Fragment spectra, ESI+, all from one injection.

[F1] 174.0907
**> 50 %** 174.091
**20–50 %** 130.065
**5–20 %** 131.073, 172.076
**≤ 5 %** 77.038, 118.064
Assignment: Ion C11H12NO+, likely [M+H]+ of C11H11NO; structure open. Eluted at 2.9 min.
Peak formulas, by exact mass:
  77.038 = C6H5+ (loss of C5H7NO)
  118.064 = C8H8N+ (loss of C3H4O)
  130.065 = C9H8N+ (loss of C2H4O)
  131.073 = C9H9N+•
  174.091 = C11H12NO+ precursor

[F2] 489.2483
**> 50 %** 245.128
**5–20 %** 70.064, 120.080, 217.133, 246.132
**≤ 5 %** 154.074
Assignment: Composition C28H33N4O4+; not identified further. Likely class: Carboxylic acids and derivatives. Eluted at 3.5 min.
Peak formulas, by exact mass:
  70.064 = C4H8N+
  120.080 = C8H10N+
  217.133 = C13H17N2O+
  245.128 = C14H17N2O2+

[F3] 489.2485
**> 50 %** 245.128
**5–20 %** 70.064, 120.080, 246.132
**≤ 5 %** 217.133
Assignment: Composition C28H33N4O4+; not identified further. Likely class: Carboxylic acids and derivatives. Eluted at 3.5 min.
Peak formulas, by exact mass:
  70.064 = C4H8N+
  120.080 = C8H10N+
  217.133 = C13H17N2O+
  245.128 = C14H17N2O2+

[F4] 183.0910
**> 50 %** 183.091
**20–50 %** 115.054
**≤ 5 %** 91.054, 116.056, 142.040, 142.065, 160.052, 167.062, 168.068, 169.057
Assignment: [M+H]+ of C12H10N2: Harman, Cc1nccc2c1[nH]c1ccccc12. Likely class: Harmala alkaloids. Eluted at 3.6 min.
Peak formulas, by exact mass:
  91.054 = C7H7+ (loss of C5H4N2)
  115.054 = C9H7+ (loss of C3H4N2)
  142.065 = C10H8N+ (loss of C2H3N)
  168.068 = C11H8N2+•
  183.091 = C12H11N2+ precursor
Possible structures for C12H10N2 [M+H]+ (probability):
  Harman, Cc1nccc2c1[nH]c1ccccc12, p=0.90
  not listed, p=0.10

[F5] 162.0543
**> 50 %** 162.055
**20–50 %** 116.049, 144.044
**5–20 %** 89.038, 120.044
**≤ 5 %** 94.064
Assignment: Ion C9H8NO2+, likely [M+H]+ of C9H7NO2; structure open. Likely class: Quinolines and derivatives. Eluted at 3.6 min.
Peak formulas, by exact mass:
  89.038 = C7H5+ (loss of C2H3NO2)
  116.049 = C8H6N+ (loss of CH2O2)
  120.044 = C7H6NO+ (loss of C2H2O)
  144.044 = C9H6NO+ (loss of H2O)
  162.055 = C9H8NO2+ precursor

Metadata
Organism or sample type: Burkholderia
MS platform: impact
Preparation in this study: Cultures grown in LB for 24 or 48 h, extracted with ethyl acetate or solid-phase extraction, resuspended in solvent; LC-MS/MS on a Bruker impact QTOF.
Medium: LB
Time: 48 h
Extract: ethyl acetate
Strain: Burkholderia ambifaria H14274
Title: Burkholderia trimethoprim LB
